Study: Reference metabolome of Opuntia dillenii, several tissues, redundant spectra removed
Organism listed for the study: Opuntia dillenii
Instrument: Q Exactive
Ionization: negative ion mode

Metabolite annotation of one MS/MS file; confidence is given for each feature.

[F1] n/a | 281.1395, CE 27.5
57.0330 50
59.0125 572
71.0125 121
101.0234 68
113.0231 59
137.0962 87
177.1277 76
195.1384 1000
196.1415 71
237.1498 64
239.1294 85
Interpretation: C15H21O5-; most likely C15H22O5 as [M-H]-. No structure assigned.
Fragment ions: 239.1294 = C13H19O4- loss of C2H2O | 237.1498 = C14H21O3- loss of CO2 | 195.1384 = C12H19O2- loss of C3H2O3

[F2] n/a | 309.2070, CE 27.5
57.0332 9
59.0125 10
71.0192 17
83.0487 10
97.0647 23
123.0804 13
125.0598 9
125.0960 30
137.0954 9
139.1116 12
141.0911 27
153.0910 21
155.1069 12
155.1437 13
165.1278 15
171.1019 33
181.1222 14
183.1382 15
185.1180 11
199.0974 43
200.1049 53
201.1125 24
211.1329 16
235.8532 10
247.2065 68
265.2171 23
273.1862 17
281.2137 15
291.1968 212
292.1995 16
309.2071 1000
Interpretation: Ion formula C18H29O4-; adduct and structure open.
Fragment ions: 309.2071 = C18H29O4- precursor | 291.1968 = C18H27O3- loss of H2O | 273.1862 = C18H25O2- loss of 2 H2O | 265.2171 = C17H29O2- loss of CO2 | 247.2065 = C17H27O- loss of CH2O3 | 201.1125 = C10H17O4- loss of C8H12 | 199.0974 = C10H15O4- loss of C8H14 | 185.1180 = C10H17O3- loss of C8H12O | 165.1278 = C11H17O- loss of C7H12O3 | 155.1437 = C10H19O- loss of C8H10O3

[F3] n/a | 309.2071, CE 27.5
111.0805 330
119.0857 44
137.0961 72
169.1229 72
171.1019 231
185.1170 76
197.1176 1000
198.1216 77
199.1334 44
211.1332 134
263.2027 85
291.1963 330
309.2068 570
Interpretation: Ion formula C18H29O4-; adduct and structure open.
Fragment ions: 309.2068 = C18H29O4- precursor | 291.1963 = C18H27O3- loss of H2O | 263.2027 = C17H27O2- loss of CH2O2 | 199.1334 = C11H19O3- loss of C7H10O | 197.1176 = C11H17O3- loss of C7H12O | 169.1229 = C10H17O2- loss of C8H12O2

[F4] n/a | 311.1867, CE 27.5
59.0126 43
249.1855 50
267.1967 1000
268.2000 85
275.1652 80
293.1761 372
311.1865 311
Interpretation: C17H27O5-; most likely C17H28O5 as [M-H]-. No structure assigned.
Fragment ions: 311.1865 = C17H27O5- precursor | 293.1761 = C17H25O4- loss of H2O | 275.1652 = C17H23O3- loss of 2 H2O | 267.1967 = C16H27O3- loss of CO2 | 249.1855 = C16H25O2- loss of CH2O3
Ranked candidates for C17H28O5 [M-H]-: 0.35 11-(2-hydroxy-3,4-dimethyl-5-oxofuran-2-yl)undecanoic acid, CC1=C(C)C(O)(CCCCCCCCCCC(=O)O)OC1=O | 0.65 something else

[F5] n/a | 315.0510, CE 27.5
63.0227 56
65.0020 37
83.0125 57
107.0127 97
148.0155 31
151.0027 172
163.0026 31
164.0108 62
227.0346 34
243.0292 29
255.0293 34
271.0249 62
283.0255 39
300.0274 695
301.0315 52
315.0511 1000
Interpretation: [M-H]- of Isorhamnetin (C16H12O7); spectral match. COc1cc(-c2oc3cc(O)cc(O)c3c(=O)c2O)ccc1O The isomer Tamarixetin (COc1ccc(-c2oc3cc(O)cc(O)c3c(=O)c2O)cc1O) fits about as well.
Fragment ions: 315.0511 = C16H11O7- precursor | 300.0274 = C15H8O7-• | 243.0292 = C13H7O5- loss of C3H4O2 | 227.0346 = C13H7O4- loss of C3H4O3

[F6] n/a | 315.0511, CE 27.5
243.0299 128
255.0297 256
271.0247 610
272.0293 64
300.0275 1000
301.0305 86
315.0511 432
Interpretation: [M-H]- of 3-O-methylquercetin (C16H12O7); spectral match. COc1c(-c2ccc(O)c(O)c2)oc2cc(O)cc(O)c2c1=O.
Fragment ions: 315.0511 = C16H11O7- precursor | 300.0275 = C15H8O7-• | 243.0299 = C13H7O5- loss of C3H4O2

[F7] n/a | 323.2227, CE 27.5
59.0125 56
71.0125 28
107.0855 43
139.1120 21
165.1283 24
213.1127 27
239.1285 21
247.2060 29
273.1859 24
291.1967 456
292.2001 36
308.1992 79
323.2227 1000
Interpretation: C19H31O4-; most likely C19H32O4 as [M-H]-. No structure assigned.
Fragment ions: 323.2227 = C19H31O4- precursor | 308.1992 = C18H28O4-• | 291.1967 = C18H27O3- loss of CH4O | 273.1859 = C18H25O2- loss of CH6O2 | 239.1285 = C13H19O4- loss of C6H12 | 213.1127 = C11H17O4- loss of C8H14 | 165.1283 = C11H17O- loss of C8H14O3 | 139.1120 = C9H15O- loss of C10H16O3
Ranked candidates for C19H32O4 [M-H]-: 0.21 9-methoxy-10-oxooctadeca-12,15-dienoic acid, CCC=CCC=CCC(=O)C(CCCCCCCC(=O)O)OC | 0.79 something else

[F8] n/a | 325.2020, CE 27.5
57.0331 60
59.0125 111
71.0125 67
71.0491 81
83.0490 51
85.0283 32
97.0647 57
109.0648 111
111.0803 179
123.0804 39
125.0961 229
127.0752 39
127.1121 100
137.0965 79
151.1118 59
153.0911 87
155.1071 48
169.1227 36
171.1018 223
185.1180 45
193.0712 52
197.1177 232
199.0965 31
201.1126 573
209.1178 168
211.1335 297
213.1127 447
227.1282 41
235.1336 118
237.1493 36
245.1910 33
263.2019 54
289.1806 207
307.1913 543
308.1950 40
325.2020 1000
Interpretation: C18H29O5-; most likely C18H30O5 as [M-H]-. No structure assigned.
Fragment ions: 325.2020 = C18H29O5- precursor | 307.1913 = C18H27O4- loss of H2O | 289.1806 = C18H25O3- loss of 2 H2O | 263.2019 = C17H27O2- loss of CH2O3 | 245.1910 = C17H25O- loss of CH4O4 | 237.1493 = C14H21O3- loss of C4H8O2 | 235.1336 = C14H19O3- loss of C4H10O2 | 227.1282 = C12H19O4- loss of C6H10O | 213.1127 = C11H17O4- loss of C7H12O | 211.1335 = C12H19O3- loss of C6H10O2 | 209.1178 = C12H17O3- loss of C6H12O2 | 201.1126 = C10H17O4- loss of C8H12O | 197.1177 = C11H17O3- loss of C7H12O2 | 185.1180 = C10H17O3- loss of C8H12O2 | 169.1227 = C10H17O2- loss of C8H12O3 | 155.1071 = C9H15O2- loss of C9H14O3 | 137.0965 = C9H13O- loss of C9H16O4 | 127.1121 = C8H15O- loss of C10H14O4

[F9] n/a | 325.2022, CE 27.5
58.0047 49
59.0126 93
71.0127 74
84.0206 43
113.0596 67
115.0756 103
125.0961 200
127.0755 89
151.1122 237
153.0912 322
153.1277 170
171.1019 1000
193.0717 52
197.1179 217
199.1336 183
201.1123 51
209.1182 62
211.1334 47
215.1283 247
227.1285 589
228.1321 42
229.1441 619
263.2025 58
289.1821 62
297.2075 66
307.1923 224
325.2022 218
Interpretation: C18H29O5-; most likely C18H30O5 as [M-H]-. No structure assigned.
Fragment ions: 325.2022 = C18H29O5- precursor | 307.1923 = C18H27O4- loss of H2O | 297.2075 = C17H29O4- loss of CO | 289.1821 = C18H25O3- loss of 2 H2O | 263.2025 = C17H27O2- loss of CH2O3 | 229.1441 = C12H21O4- loss of C6H8O | 227.1285 = C12H19O4- loss of C6H10O | 215.1283 = C11H19O4- loss of C7H10O | 211.1334 = C12H19O3- loss of C6H10O2 | 209.1182 = C12H17O3- loss of C6H12O2 | 199.1336 = C11H19O3- loss of C7H10O2 | 197.1179 = C11H17O3- loss of C7H12O2 | 171.1019 = C9H15O3- loss of C9H14O2 | 153.1277 = C10H17O- loss of C8H12O4 | 151.1122 = C10H15O- loss of C8H14O4

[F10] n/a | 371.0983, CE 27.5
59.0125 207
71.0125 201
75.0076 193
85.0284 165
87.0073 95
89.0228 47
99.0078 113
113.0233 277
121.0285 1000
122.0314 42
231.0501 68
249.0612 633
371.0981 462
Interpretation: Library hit: 6-(3-benzoyloxy-2-hydroxypropoxy)-3,4,5-trihydroxyoxane-2-carboxylic acid; C16H20O10; [M-H]-; O=C(OCC(O)COC1OC(C(=O)O)C(O)C(O)C1O)c1ccccc1. Isomers are not excluded.
Fragment ions: 371.0981 = C16H19O10- precursor | 249.0612 = C9H13O8- loss of C7H6O2

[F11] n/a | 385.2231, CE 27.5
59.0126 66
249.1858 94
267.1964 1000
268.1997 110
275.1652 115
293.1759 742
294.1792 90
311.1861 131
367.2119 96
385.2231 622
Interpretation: Ion formula C20H33O7-; adduct and structure open.
Fragment ions: 385.2231 = C20H33O7- precursor | 367.2119 = C20H31O6- loss of H2O | 311.1861 = C17H27O5- loss of C3H6O2 | 293.1759 = C17H25O4- loss of C3H8O3 | 275.1652 = C17H23O3- loss of C3H10O4 | 267.1964 = C16H27O3- loss of C4H6O4 | 249.1858 = C16H25O2- loss of C4H8O5

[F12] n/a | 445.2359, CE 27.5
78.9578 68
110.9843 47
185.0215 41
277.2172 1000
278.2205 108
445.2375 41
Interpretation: C22H38O7P-; most likely C22H39O7P as [M-H]-. No structure assigned. Class: Glycerophospholipids.
Fragment ions: 445.2375 = C22H38O7P- precursor | 277.2172 = C18H29O2- loss of C4H9O5P | 185.0215 = C4H10O6P-
Ranked candidates for C22H39O7P [M-H]-: 0.13 CCC=CCC=CCC=CCCCCCCCC(=O)OCC(O)COP(=O)(O)OC (in silico) | 0.04 CCC=CCC=CCC=CCCCCCCCC(=O)OC(CO)COP(=O)(O)OC (in silico) | 0.83 something else

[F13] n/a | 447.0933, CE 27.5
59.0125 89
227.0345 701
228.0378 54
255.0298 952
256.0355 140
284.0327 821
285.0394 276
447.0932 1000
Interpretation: [M-H]-, C21H20O11, O=c1c(OC2OC(CO)C(O)C(O)C2O)c(-c2ccc(O)cc2)oc2cc(O)cc(O)c12, Kaempferol-3-O-glucoside [level 2] Stereochemistry is not determined.
Fragment ions: 447.0932 = C21H19O11- precursor | 284.0327 = C15H8O6-• | 227.0345 = C13H7O4-

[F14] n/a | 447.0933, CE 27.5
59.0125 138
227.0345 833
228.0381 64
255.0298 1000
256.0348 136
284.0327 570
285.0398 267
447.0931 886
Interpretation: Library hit: Kaempferol-3-O-glucoside; C21H20O11; [M-H]-; O=c1c(OC2OC(CO)C(O)C(O)C2O)c(-c2ccc(O)cc2)oc2cc(O)cc(O)c12. A positional isomer or stereoisomer could give the same spectrum.
Fragment ions: 447.0931 = C21H19O11- precursor | 284.0327 = C15H8O6-• | 227.0345 = C13H7O4-

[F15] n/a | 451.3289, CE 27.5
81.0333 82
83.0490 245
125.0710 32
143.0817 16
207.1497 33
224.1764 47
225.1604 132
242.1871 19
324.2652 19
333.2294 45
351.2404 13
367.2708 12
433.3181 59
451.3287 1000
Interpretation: Ion formula C24H43N4O4-; adduct and structure open.
Fragment ions: 451.3287 = C24H43N4O4- precursor | 433.3181 = C24H41N4O3- loss of H2O | 367.2708 = C19H35N4O3- loss of C5H8O | 351.2404 = C18H31N4O3- loss of C6H12O | 333.2294 = C18H29N4O2- loss of C6H14O2 | 324.2652 = C18H34N3O2- loss of C6H9NO2 | 242.1871 = C12H24N3O2- | 225.1604 = C12H21N2O2- | 224.1764 = C12H22N3O- | 207.1497 = C12H19N2O- | 81.0333 = C3H3N3-•

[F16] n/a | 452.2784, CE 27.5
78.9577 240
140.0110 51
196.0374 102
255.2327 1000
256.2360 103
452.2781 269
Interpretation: LPE 16:0, C21H44NO7P, [M-H]-; lysophosphatidylethanolamine by its class-specific fragments. Branching and the place of the chain on the backbone are not determined.
Fragment ions: 452.2781 = C21H43NO7P- precursor | 255.2327 = C16H31O2- loss of C5H12NO5P | 196.0374 = C5H11NO5P-

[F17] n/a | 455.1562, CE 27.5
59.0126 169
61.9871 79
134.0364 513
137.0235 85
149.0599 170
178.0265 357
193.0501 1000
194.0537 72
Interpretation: C21H27O11-; most likely C21H28O11 as [M-H]-. No structure assigned.
Fragment ions: 193.0501 = C10H9O4- | 178.0265 = C9H6O4-•

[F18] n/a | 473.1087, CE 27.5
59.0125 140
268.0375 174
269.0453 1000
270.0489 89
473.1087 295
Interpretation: C23H21O11-; most likely C23H22O11 as [M-H]-. No structure assigned. Class: Flavonoids.
Fragment ions: 473.1087 = C23H21O11- precursor | 269.0453 = C15H9O5- | 268.0375 = C15H8O5-•
